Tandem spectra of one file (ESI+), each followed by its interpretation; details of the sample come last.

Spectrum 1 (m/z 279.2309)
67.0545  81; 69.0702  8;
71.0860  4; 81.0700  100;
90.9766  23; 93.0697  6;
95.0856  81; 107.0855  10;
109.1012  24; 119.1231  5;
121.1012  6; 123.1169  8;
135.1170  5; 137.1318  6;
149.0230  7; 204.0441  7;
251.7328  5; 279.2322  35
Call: Composition C18H31O2+; not identified further. (p = 1.00). Eluted at 603 s.
Assigned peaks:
  67.0545: C5H7+
  69.0702: C5H9+
  71.0860: C5H11+
  81.0700: C6H9+ (C12H22O2 lost)
  93.0697: C7H9+ (C11H22O2 lost)
  95.0856: C7H11+ (C11H20O2 lost)
  107.0855: C8H11+ (C10H20O2 lost)
  109.1012: C8H13+ (C10H18O2 lost)
  121.1012: C9H13+ (C9H18O2 lost)
  123.1169: C9H15+ (C9H16O2 lost)
  135.1170: C10H15+ (C8H16O2 lost)
  137.1318: C10H17+ (C8H14O2 lost)
  279.2322: precursor

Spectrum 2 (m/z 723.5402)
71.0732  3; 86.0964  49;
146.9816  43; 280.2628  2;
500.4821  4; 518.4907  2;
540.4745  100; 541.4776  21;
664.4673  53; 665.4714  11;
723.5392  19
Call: Composition C39H77N2NaO6P+; not identified further. (p = 0.98). Eluted at 607 s.
Assigned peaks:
  86.0964: C5H12N+
  146.9816: C2H5NaO4P+
  540.4745: C34H63NNaO2+ (C5H14NO4P lost)
  664.4673: C36H68NNaO6P+ (C3H9N lost)
  723.5392: precursor

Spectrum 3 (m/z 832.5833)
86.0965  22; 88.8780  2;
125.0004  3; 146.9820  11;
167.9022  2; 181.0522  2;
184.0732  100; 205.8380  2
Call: Likely formula C48H82NO8P ([M+H]+, ion C48H83NO8P+). (p = 0.97). Eluted at 618 s.
Assigned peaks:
  86.0965: C5H12N+
  184.0732: C5H15NO4P+

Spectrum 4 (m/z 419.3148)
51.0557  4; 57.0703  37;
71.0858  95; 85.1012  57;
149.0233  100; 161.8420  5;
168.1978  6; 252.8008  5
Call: Formula only (level 4): C26H42O4, [M+H]+. Eluted at 628 s.
Assigned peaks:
  57.0703: C4H9+
  71.0858: C5H11+
  85.1012: C6H13+
  149.0233: C8H5O3+

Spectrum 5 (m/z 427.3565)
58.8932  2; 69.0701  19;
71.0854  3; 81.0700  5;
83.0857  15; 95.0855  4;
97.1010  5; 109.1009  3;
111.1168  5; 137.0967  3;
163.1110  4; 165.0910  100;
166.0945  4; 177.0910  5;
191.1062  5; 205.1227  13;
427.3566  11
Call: Composition C29H47O2+; not identified further. (p = 0.99). Eluted at 651 s.
Assigned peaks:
  69.0701: C5H9+
  81.0700: C6H9+
  83.0857: C6H11+
  97.1010: C7H13+
  111.1168: C8H15+
  163.1110: C11H15O+
  165.0910: C10H13O2+
  177.0910: C11H13O2+
  191.1062: C12H15O2+
  205.1227: C13H17O2+
  427.3566: precursor

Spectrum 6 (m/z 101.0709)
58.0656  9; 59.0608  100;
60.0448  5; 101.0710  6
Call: Likely formula C4H8N2O ([M+H]+, ion C4H9N2O+). (p = 0.90). Eluted at 681 s.
Assigned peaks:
  58.0656: C3H8N+ (HNCO lost)
  59.0608: C2H7N2+ (C2H2O lost)
  60.0448: C2H6NO+ (C2H3N lost)
  101.0710: precursor

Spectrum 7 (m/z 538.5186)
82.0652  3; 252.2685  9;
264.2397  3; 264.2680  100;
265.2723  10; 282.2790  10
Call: ceramide; Cer 18:1;O2/16:0; C34H67NO3; [M+H]+. Eluted at 686 s.
Assigned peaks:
  252.2685: C17H34N+
  264.2680: C18H34N+
  282.2790: C18H36NO+

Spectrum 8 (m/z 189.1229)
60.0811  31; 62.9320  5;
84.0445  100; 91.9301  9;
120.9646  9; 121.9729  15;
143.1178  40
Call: Likely formula C8H16N2O3 ([M+H]+, ion C8H17N2O3+). (p = 0.72). Eluted at 693 s.
Chance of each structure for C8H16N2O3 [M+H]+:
  CC(C)NC(=O)CCC(N)C(=O)O: 25%
  2-amino-5-oxo-5-(propylamino)pentanoic acid, CCCNC(=O)CCC(N)C(=O)O: 12%
  DIBOA tetrahexose, C[N+](C)(C)C(CCC(N)=O)C(=O)[O-]: 6%
  something else: 57%
Assigned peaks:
  60.0811: C3H10N+ (C5H7NO3 lost)
  84.0445: C4H6NO+ (C4H11NO2 lost)
  143.1178: C7H15N2O+ (CH2O2 lost)

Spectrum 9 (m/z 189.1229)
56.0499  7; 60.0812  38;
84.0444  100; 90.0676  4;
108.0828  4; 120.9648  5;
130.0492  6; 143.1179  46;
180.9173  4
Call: Likely formula C8H16N2O3 ([M+H]+, ion C8H17N2O3+). (p = 0.72). Eluted at 723 s.
Chance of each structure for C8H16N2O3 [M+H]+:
  CC(C)NC(=O)CCC(N)C(=O)O: 25%
  2-amino-5-oxo-5-(propylamino)pentanoic acid, CCCNC(=O)CCC(N)C(=O)O: 12%
  DIBOA tetrahexose, C[N+](C)(C)C(CCC(N)=O)C(=O)[O-]: 6%
  something else: 57%
Assigned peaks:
  56.0499: C3H6N+ (C5H11NO3 lost)
  60.0812: C3H10N+ (C5H7NO3 lost)
  84.0444: C4H6NO+ (C4H11NO2 lost)
  130.0492: C5H8NO3+ (C3H9N lost)
  143.1179: C7H15N2O+ (CH2O2 lost)

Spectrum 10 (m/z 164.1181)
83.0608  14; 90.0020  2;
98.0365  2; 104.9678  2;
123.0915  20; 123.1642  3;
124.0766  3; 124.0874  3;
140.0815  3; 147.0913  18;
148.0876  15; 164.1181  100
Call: Composition C9H14N3+; not identified further. (p = 1.00). Eluted at 760 s.
Assigned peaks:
  83.0608: C4H7N2+ (C5H7N lost)
  123.0915: C7H11N2+ (C2H3N lost)
  124.0874: C6H10N3+ (C3H4 lost)
  147.0913: C9H11N2+ (NH3 lost)
  148.0876: C8H10N3+ (CH4 lost)
  164.1181: precursor

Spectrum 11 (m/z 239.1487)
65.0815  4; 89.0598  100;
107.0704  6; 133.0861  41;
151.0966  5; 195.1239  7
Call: Composition C10H23O6+; not identified further. (p = 1.00). Eluted at 763 s.
Assigned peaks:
  89.0598: C4H9O2+ (C6H14O4 lost)
  107.0704: C4H11O3+ (C6H12O3 lost)
  133.0861: C6H13O3+ (C4H10O3 lost)
  151.0966: C6H15O4+ (C4H8O2 lost)

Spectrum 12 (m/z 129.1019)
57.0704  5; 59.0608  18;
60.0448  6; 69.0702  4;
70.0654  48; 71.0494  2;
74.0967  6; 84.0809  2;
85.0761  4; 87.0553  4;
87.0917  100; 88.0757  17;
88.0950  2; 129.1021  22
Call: Composition C6H13N2O+; not identified further. (p = 1.00). Eluted at 765 s.
Assigned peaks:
  57.0704: C4H9+ (C2H4N2O lost)
  59.0608: C2H7N2+ (C4H6O lost)
  60.0448: C2H6NO+ (C4H7N lost)
  70.0654: C4H8N+ (C2H5NO lost)
  74.0967: C4H12N+ (C2HNO lost)
  87.0917: C4H11N2+ (C2H2O lost)
  88.0757: C4H10NO+ (C2H3N lost)
  129.1021: precursor

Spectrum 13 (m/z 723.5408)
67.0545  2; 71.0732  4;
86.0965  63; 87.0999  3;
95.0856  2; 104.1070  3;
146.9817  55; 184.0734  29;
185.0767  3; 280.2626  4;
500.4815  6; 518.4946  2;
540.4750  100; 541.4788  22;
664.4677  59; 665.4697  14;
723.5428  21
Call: Likely formula C39H77N2O6P ([M+Na]+, ion C39H77N2NaO6P+). (p = 0.97). Eluted at 770 s.
Assigned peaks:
  86.0965: C5H12N+
  146.9817: C2H5NaO4P+
  664.4677: C36H68NNaO6P+ (C3H9N lost)
  723.5428: precursor

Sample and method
Source: Homo sapiens
Acquired on: Q Exactive
Study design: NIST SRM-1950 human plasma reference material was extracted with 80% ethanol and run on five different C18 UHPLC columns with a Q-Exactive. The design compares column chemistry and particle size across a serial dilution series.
Sample metadata: method: Luna 1.6 um C18 PS; extract: 80% ethanol; dose: dilution factor 1; material: serum (NIST SRM 1950)
Data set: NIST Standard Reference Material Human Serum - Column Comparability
